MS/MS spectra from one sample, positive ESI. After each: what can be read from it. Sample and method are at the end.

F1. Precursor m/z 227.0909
79.0537 [3]  95.0459 [5]  99.0476 [3]
106.0313 [3]  109.0577 [3]  119.0809 [3]
134.1072 [3]  135.0785 [3](C9H11O+ (C2H4O4 lost))  137.0594 [2]
137.0884 [3]  140.0445 [6]  141.0856 [3]
145.9294 [3]  149.0545 [3]  153.0880 [5]
155.0677 [63]  156.0708 [8]  163.9353 [4]
167.0687 [5](C9H11O3+ (C2H4O2 lost))  169.1203 [5]  173.0797 [12](C8H13O4+ (C3H2O lost))
177.0554 [5](C10H9O3+ (CH6O2 lost))  178.0597 [3]  181.0482 [82](C9H9O4+ (C2H6O lost))
181.0820 [9]  182.0496 [7]  183.0489 [4]
187.0272 [4]  194.0665 [3]  197.2158 [3]
208.1366 [3]  209.0812 [43](C11H13O4+ (H2O lost))  209.1116 [6]
210.0817 [4]  211.1311 [6]  227.0905 [100](C11H15O5+ (precursor))
C11H15O5+; most likely C11H14O5 as [M+H]+. No structure assigned. (p = 0.96). Eluted at 2.4 min.
Structure candidates for C11H14O5 [M+H]+, most likely first: COc1cc(C(=O)CCO)cc(OC)c1O, p=0.33; 3-hydroxy-1-(2-hydroxy-4,5-dimethoxyphenyl)propan-1-one, COc1cc(O)c(C(=O)CCO)cc1OC, p=0.15; 3-hydroxy-1-(3-hydroxy-4,5-dimethoxyphenyl)propan-1-one, COc1cc(C(=O)CCO)cc(O)c1OC, p=0.06; 3-hydroxy-1-(2-hydroxy-4,6-dimethoxyphenyl)propan-1-one, COc1cc(O)c(C(=O)CCO)c(OC)c1, p=0.03; not listed, p=0.43

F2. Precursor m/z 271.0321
108.0416 [7]  116.0256 [4]  156.0097 [100](C6H6NO2S+ (piece *S(=O)(=O)c1ccc(N)cc1))
157.0122 [12]  158.0049 [3]  271.0319 [49](C9H11N4O2S2+ (precursor))
Neutral formula C9H10N4O2S2 ([M+H]+); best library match sulfamethizole, SMILES Cc1nnc(NS(=O)(=O)c2ccc(N)cc2)s1. Eluted at 2.4 min.

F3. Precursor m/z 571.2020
123.0413 [2]  167.0621 [2]  181.0479 [100](C9H9O4+)
182.0528 [11]  193.0887 [3]  199.0562 [4]
219.1005 [3]  231.1025 [2]  233.0839 [3]
235.0971 [3]  239.0941 [5]  241.0731 [3]
253.1037 [5](C13H17O5+)  280.1145 [3]  283.0763 [4]
283.1437 [3]  284.1611 [2]  309.1277 [2]
319.1155 [9](C17H19O6+)  325.0944 [10]  337.1270 [8](C17H21O7+)
339.1418 [2]  343.1028 [28](C15H19O9+)  344.1047 [9]
535.1940 [2]  569.2054 [4]  569.2837 [2]
571.2034 [6](C26H35O14+ (precursor))
C26H35O14+; most likely C26H34O14 as [M+H]+. No structure assigned. (p = 0.93). Eluted at 2.5 min.

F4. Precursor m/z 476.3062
89.0556 [42]  98.0916 [7]  131.0701 [12](C6H11O3+)
133.0837 [77](C6H13O3+)  151.0405 [9]  166.0538 [6]
175.0945 [9](C8H15O4+)  177.1142 [43]  178.1151 [9]
211.0722 [7](C14H11O2+)  221.1376 [22](C10H21O5+)  233.0823 [24]
261.0994 [6]  265.1447 [8]  270.1670 [7]
275.0979 [10](C8H19O10+)  293.0372 [6]  305.1329 [6]
309.1979 [12]  322.0916 [9]  334.6887 [8]
337.0868 [8]  337.1132 [7]  338.0918 [9]
355.1487 [9]  360.1034 [7]  371.2199 [9]
379.1027 [6]  387.1628 [8]  398.2383 [7](C17H36NO9+ (C3H10O2 lost))
415.2697 [7]  423.1335 [7]  459.2817 [100](C20H43O11+ (NH3 lost))
460.2840 [46]  461.2235 [6]  476.3109 [50]
The ion is C20H46NO11+. (p = 0.94). Eluted at 2.5 min.

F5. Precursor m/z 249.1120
81.0688 [1](C6H9+)  97.0617 [1]  115.0566 [2]
129.0698 [2](C10H9+)  131.0860 [2](C10H11+)  142.0696 [1]
144.0583 [2]  157.0641 [2](C11H9O+ (C3H8O3 lost))  159.0788 [10](C11H11O+ (C3H6O3 lost))
161.0940 [1](C11H13O+ (C3H4O3 lost))  162.0238 [1]  171.0833 [3]
173.0597 [3](C11H9O2+ (C3H8O2 lost))  173.0943 [1](C12H13O+ (C2H4O3 lost))  178.0623 [2]
185.1361 [1]  187.0378 [1](C11H7O3+ (C3H10O lost))  187.0745 [9](C12H11O2+ (C2H6O2 lost))
188.0739 [1]  189.0881 [6]  190.0991 [2]
191.1026 [1]  199.0786 [2]  203.0679 [3](C12H11O3+ (C2H6O lost))
204.0779 [8]  205.0843 [2](C12H13O3+ (C2H4O lost))  208.0848 [2]
216.0750 [3]  217.0860 [2](C13H13O3+ (CH4O lost))  219.1041 [2]
221.1303 [2]  222.1132 [1]  231.1042 [6]
232.1049 [2]  234.0941 [1]  249.1119 [100](C14H17O4+ (precursor))
The ion is C14H17O4+. (p = 0.98). Eluted at 2.6 min.

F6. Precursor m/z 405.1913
135.0770 [2]  137.0571 [5]  151.0733 [6](C9H11O2+)
161.0566 [4]  163.0737 [19](C10H11O2+)  164.0782 [4]
167.0692 [100](C9H11O3+)  168.0726 [11]  169.0759 [2]
179.0696 [2]  187.0783 [2]  193.0858 [25](C11H13O3+)
194.0855 [5]  195.1027 [3]  205.0871 [3]
219.1044 [4]  233.1191 [2]  237.1123 [8](C13H17O4+)
251.1251 [2]  295.1323 [4](C19H19O3+)  297.0975 [2]
323.1288 [5](C20H19O4+ (C2H10O3 lost))  355.1563 [13]  356.1660 [3]
387.1800 [15](C22H27O6+ (H2O lost))  388.1824 [3]  405.1908 [18](C22H29O7+ (precursor))
The ion is C22H29O7+. (p = 1.00). Eluted at 2.7 min.

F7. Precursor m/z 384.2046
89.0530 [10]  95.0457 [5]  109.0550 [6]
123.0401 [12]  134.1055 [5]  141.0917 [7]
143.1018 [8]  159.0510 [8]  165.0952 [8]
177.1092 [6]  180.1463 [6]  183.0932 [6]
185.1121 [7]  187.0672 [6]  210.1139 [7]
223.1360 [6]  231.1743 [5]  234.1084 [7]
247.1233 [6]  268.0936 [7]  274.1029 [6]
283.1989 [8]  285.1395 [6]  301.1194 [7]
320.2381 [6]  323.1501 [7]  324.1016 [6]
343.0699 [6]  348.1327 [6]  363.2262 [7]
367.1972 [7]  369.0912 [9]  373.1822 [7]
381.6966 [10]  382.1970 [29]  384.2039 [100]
Not annotated. Eluted at 2.8 min.

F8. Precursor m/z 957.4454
107.0449 [18]  133.0632 [7](C9H9O+)  134.0650 [2]
147.0812 [2]  149.0963 [3]  151.0751 [4]
161.0950 [6](C11H13O+)  187.1108 [31](C13H15O+)  188.1151 [5]
281.1542 [100](C19H21O2+)  282.1555 [10]  283.1632 [3]
299.1625 [36](C19H23O3+)  300.1693 [6]  317.1748 [97](C19H25O4+)
318.1793 [26]  319.1823 [5]  359.1845 [2]
365.1758 [3]  479.2279 [6]  480.2287 [4]
The ion is C50H69O18+. (p = 0.94). Eluted at 2.8 min.
Structure candidates for C25H34O9 [2M+H]+, most likely first: OCC1OC(OC(CCc2ccc(O)cc2)CC(O)CCc2ccc(O)cc2)C(O)C(O)C1O, p=0.30; not listed, p=0.70

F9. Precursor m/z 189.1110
81.0660 [4]  83.0825 [3]  91.0433 [1]
93.0638 [2]  97.0758 [1]  97.0971 [17]
98.1007 [3]  98.9716 [1]  99.0748 [2]
101.0889 [1]  107.0328 [2]  113.9612 [1]
125.0576 [1]  125.0944 [46](C8H13O+ (CH2O2 + H2O lost))  126.0962 [3]
126.9430 [2]  128.9482 [1]  135.0735 [2]
136.8348 [1]  143.1028 [11]  150.0584 [2]
153.0697 [1]  153.0888 [5](C9H13O2+ (2 H2O lost))  157.0681 [1]
166.0324 [1]  170.0640 [1]  171.1003 [35](C9H15O3+ (H2O lost))
172.1058 [3]  174.0527 [1]  189.1104 [100](C9H17O4+ (precursor))
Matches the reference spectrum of Azelaic acid. Formula C9H16O4, ion [M+H]+, structure O=C(O)CCCCCCCC(=O)O. Eluted at 2.8 min.

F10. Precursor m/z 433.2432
99.0771 [3]  125.0772 [5]  125.0936 [11]
134.0964 [3]  171.0997 [16](C9H15O3+)  176.0770 [4]
178.1156 [3]  186.1344 [3]  189.1104 [23](C9H17O4+)
195.0790 [3]  215.0820 [4]  227.1279 [100](C12H19O4+)
228.1302 [11]  229.1320 [4]  235.1330 [25](C14H19O3+)
245.1386 [71](C12H21O5+)  246.1414 [4]  247.1415 [3]
259.0930 [3]  268.0723 [3]  293.1394 [4]
295.1560 [5]  296.0926 [4]  317.1711 [4]
363.2045 [3]  377.1547 [15]  387.0969 [3]
397.2238 [31](C21H33O7+ (2 H2O lost))  398.2295 [13]  399.2278 [3]
413.2552 [4]  415.2324 [79](C21H35O8+ (H2O lost))  416.2339 [12]
431.1654 [4]  431.2014 [5]  431.2408 [4]
Ion formula probably C21H37O9+. Eluted at 3.5 min.

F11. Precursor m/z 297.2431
81.0649 [5]  83.0796 [6]  93.0651 [5]
95.0822 [5]  97.0966 [3]  109.0980 [12]
121.0981 [7]  123.1138 [4]  135.1132 [14]
137.0952 [4]  137.1299 [9]  149.0915 [2]
149.1318 [7](C11H17+)  151.1450 [6]  153.0909 [7](C9H13O2+)
153.1259 [49](C10H17O+)  154.1299 [9]  159.1140 [3]
165.1656 [2]  167.1045 [3]  169.1565 [6](C11H21O+)
173.1303 [4]  181.1229 [6](C11H17O2+)  181.1597 [4]
183.1387 [19](C11H19O2+)  184.1391 [3]  233.2262 [16](C17H29+ (CH2O2 + H2O lost))
234.2310 [2]  243.2126 [5]  251.2367 [27](C17H31O+ (CH2O2 lost))
252.2395 [5]  261.2211 [12](C18H29O+ (2 H2O lost))  262.2234 [4]
279.2316 [100](C18H31O2+ (H2O lost))  280.2372 [16]  297.2410 [17](C18H33O3+ (precursor))
The ion is C18H33O3+. (p = 1.00). Eluted at 4.7 min.

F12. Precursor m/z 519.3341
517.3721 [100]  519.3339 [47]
No confident match or formula. Eluted at 4.8 min.

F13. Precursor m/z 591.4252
393.3514 [3]  411.3625 [100](C29H47O+)  412.3658 [34]
413.3688 [3]  429.3724 [6](C29H49O2+)  430.3740 [3]
589.4265 [2]  591.4259 [9](C35H59O7+ (precursor))
C35H59O7+; most likely C35H58O7 as [M+H]+. No structure assigned. (p = 0.95). Eluted at 5.2 min.
Structure candidates for C35H58O7 [M+H]+, most likely first: CCC(CCC(C)C1CCC2C3C(=O)C=C4CC(OC5OC(CO)C(O)C(O)C5O)CCC4(C)C3CCC12C)C(C)C, p=0.47; not listed, p=0.53

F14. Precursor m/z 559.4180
85.0988 [1]  89.0557 [1]  117.0885 [1]
120.0766 [1]  123.0398 [1]  124.0480 [2]
133.0836 [1]  155.0974 [1]  165.0880 [2]
166.0941 [1]  175.0997 [1]  177.1120 [1]
188.1049 [1]  195.1370 [1](C12H19O2+)  207.1348 [5]
227.1240 [1](C10H20NaO4+)  227.1585 [1](C11H24NaO3+)  245.1349 [1]
249.1508 [1]  251.1052 [1]  251.1280 [1]
267.1583 [1]  276.1563 [1]  283.1895 [1]
298.1363 [1]  313.2758 [1]  337.2372 [1]
365.2646 [1]  443.2911 [1]  479.3813 [1]
524.3541 [1]  539.3965 [1]  556.4056 [1]
557.3792 [2]  559.4184 [100](C29H60NaO8+ (precursor))
C29H60NaO8+; most likely C29H60O8 as [M+Na]+. No structure assigned. Another ion of the same compound would help confirm this. (p = 0.90). Eluted at 5.5 min.

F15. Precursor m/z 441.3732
81.0638 [6]  95.0825 [6]  121.1000 [6](C9H13+)
123.1139 [8]  133.0958 [9]  135.1156 [11](C10H15+)
137.1310 [12](C10H17+)  149.1316 [17](C11H17+)  151.1501 [6]
161.1305 [7](C12H17+)  173.1325 [9](C13H17+)  175.1498 [8]
187.1477 [6](C14H19+)  189.1611 [6](C14H21+)  191.1816 [10]
193.1615 [9]  201.1599 [10]  205.1558 [8](C14H21O+)
205.1936 [15](C15H25+)  217.1628 [7]  217.1923 [10](C16H25+)
219.1757 [9](C15H23O+)  219.2129 [9]  231.2132 [8]
235.1714 [12]  285.2228 [9](C20H29O+)  327.2651 [15](C23H35O+)
345.2768 [6](C23H37O2+ (C7H12 lost))  405.3519 [43](C30H45+ (2 H2O lost))  406.3604 [18]
423.3621 [100](C30H47O+ (H2O lost))  424.3646 [26]  425.3456 [8]
425.3794 [7]  439.3599 [7]  441.3731 [57](C30H49O2+ (precursor))
The ion is C30H49O2+. (p = 1.00). Eluted at 5.5 min.

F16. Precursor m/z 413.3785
81.0645 [6]  95.0821 [6]  109.0970 [4]
113.1281 [5]  120.0452 [4]  133.1035 [4]
135.1166 [6](C10H15+)  146.1118 [5]  149.1296 [8]
157.0850 [7]  159.1163 [22](C12H15+)  161.1323 [6](C12H17+)
177.1265 [8](C12H17O+)  187.1474 [6](C14H19+)  191.1769 [4](C14H23+)
199.1533 [7]  201.1734 [7]  203.1786 [4](C15H23+)
205.1606 [5]  213.1666 [8]  217.1556 [5](C15H21O+)
231.1784 [5]  231.2117 [6](C17H27+)  241.2006 [9]
255.2075 [6](C19H27+)  275.2718 [11](C20H35+)  281.2499 [5]
283.2434 [4](C21H31+)  287.2710 [6](C21H35+)  393.3544 [5]
395.3674 [78](C29H47+ (H2O lost))  396.0900 [4]  396.3751 [21]
396.4243 [11]  411.3304 [19]  413.3730 [100](C29H49O+ (precursor))
The ion is C29H49O+. (p = 0.99). Eluted at 5.7 min.
Structure candidates for C29H48O [M+H]+, most likely first: 24-Methylenelophenol, C=C(CCC(C)C1CCC2C3=CCC4C(C)C(O)CCC4(C)C3CCC21C)C(C)C, p=0.25; 4,4-dimethyl-5alpha-cholesta-8,24-dien-3beta-ol, CC(C)=CCCC(C)C1CCC2C3=C(CCC21C)C1(C)CCC(O)C(C)(C)C1CC3, p=0.07; C=C(C)C(C)CCC(C)C1CCC2(C)C3=C(CCC12C)C1(C)C(O)CCCC1CC3, p=0.04; not listed, p=0.64

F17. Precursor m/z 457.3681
123.1156 [9](C9H15+)  133.0971 [4]  137.1307 [8](C10H17+)
141.0148 [4]  148.1125 [4]  151.0981 [5]
151.1491 [9](C11H19+)  163.1530 [5]  175.1512 [5]
181.0848 [4](C10H13O3+)  183.1405 [4]  201.0796 [5]
203.1759 [10]  227.1631 [4](C13H23O3+)  229.1567 [5](C16H21O+)
243.2198 [11]  247.2051 [6](C17H27O+)  249.2083 [5]
255.1763 [7]  298.3236 [4]  301.2124 [9](C20H29O2+)
303.2331 [5](C20H31O2+)  330.2442 [5]  411.3676 [12]
412.3672 [10]  421.2130 [4]  421.3690 [5]
429.3679 [4](C29H49O2+ (CO lost))  439.3596 [100](C30H47O2+ (H2O lost))  439.4203 [5]
440.3655 [38]  441.3560 [9]  441.3925 [4]
453.3454 [4]  455.3708 [17]  457.3674 [70](C30H49O3+ (precursor))
The ion is C30H49O3+. (p = 1.00). Eluted at 5.8 min.

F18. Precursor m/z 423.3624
95.0827 [7]  109.0975 [12]  121.0983 [13]
123.1152 [7](C9H15+)  133.0984 [11]  135.1141 [8]
147.1142 [6]  149.1318 [8](C11H17+)  161.1320 [5](C12H17+)
175.1467 [14](C13H19+)  177.1235 [5]  187.1449 [6]
191.1805 [10](C14H23+)  193.1579 [7](C13H21O+)  201.1607 [9](C15H21+)
203.1784 [5](C15H23+)  205.1593 [7](C14H21O+)  205.1944 [13](C15H25+)
217.1945 [18](C16H25+)  219.1750 [26](C15H23O+)  220.1795 [5]
231.2100 [6](C17H27+)  245.1863 [5](C17H25O+)  245.2277 [9](C18H29+)
259.2043 [8](C18H27O+)  271.2413 [8](C20H31+)  285.2245 [10]
309.2589 [6](C23H33+)  313.2603 [5]  327.2691 [89](C23H35O+ (C7H12 lost))
328.2743 [17]  339.2691 [24](C24H35O+ (C6H12 lost))  340.2699 [8]
405.3549 [5]  421.2311 [5]  423.3627 [100](C30H47O+ (precursor))
Ion formula probably C30H47O+. (p = 0.88). Eluted at 6.0 min.

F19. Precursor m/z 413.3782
123.1123 [5]  130.0755 [3]  131.0846 [3](C10H11+)
135.1136 [9]  159.1171 [12](C12H15+)  161.1373 [10]
163.1111 [7](C11H15O+)  173.1289 [4]  177.1252 [6](C12H17O+)
187.1492 [7](C14H19+)  191.1538 [4]  199.1458 [9](C15H19+)
201.1597 [4]  202.1623 [3]  213.1616 [10](C16H21+)
215.1781 [7](C16H23+)  227.1766 [4](C17H23+)  229.1930 [3](C17H25+)
231.1705 [9]  233.2286 [3]  255.2053 [5]
255.2393 [3]  261.2436 [4]  273.2295 [6]
275.2691 [5]  283.2361 [3]  285.7683 [3]
353.3177 [5](C26H41+ (C3H8O lost))  365.2076 [3]  395.3674 [58](C29H47+ (H2O lost))
396.3408 [5]  396.3707 [7]  396.4187 [11]
411.2190 [4]  411.3604 [38]  413.3799 [100](C29H49O+ (precursor))
The ion is C29H49O+. (p = 0.95). Eluted at 6.0 min.

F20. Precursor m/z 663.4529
99.0749 [4]  108.0829 [10]  115.0720 [3]
117.0895 [19]  137.1057 [6]  157.1215 [4]
159.1330 [3]  166.1264 [4]  173.1135 [2]
175.1317 [12]  177.1401 [2]  195.1475 [3]
224.1694 [2]  233.1760 [7]  291.2165 [4]
327.0778 [6]  367.2615 [2]  383.1407 [9](C22H24O4P+)
384.1409 [2]  425.3086 [2]  439.2032 [13](C26H32O4P+)
440.2091 [3]  483.3605 [2]  495.2636 [37](C30H40O4P+)
496.2693 [11]  541.3909 [3]  551.3293 [31](C34H48O4P+)
552.3310 [14]  553.3369 [4]  581.4684 [2]
607.3913 [53](C38H56O4P+ (C4H8 lost))  608.3923 [25]  609.3950 [4]
660.5302 [2]  661.3647 [2]  663.4539 [100](C42H64O4P+ (precursor))
[M+H]+ of C42H63O4P. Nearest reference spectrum Tris(2,4-di-tert-butylphenyl)phosphate, CC(C)(C)c1ccc(OP(=O)(Oc2ccc(C(C)(C)C)cc2C(C)(C)C)Oc2ccc(C(C)(C)C)cc2C(C)(C)C)c(C(C)(C)C)c1; the fit is partial, so an isomer is as likely. Eluted at 6.4 min.

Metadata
Source: Homo sapiens
MS platform: maXis
Sample metadata: material: skin; clinical group: healthy
Title: DrugMetabolism
Tags: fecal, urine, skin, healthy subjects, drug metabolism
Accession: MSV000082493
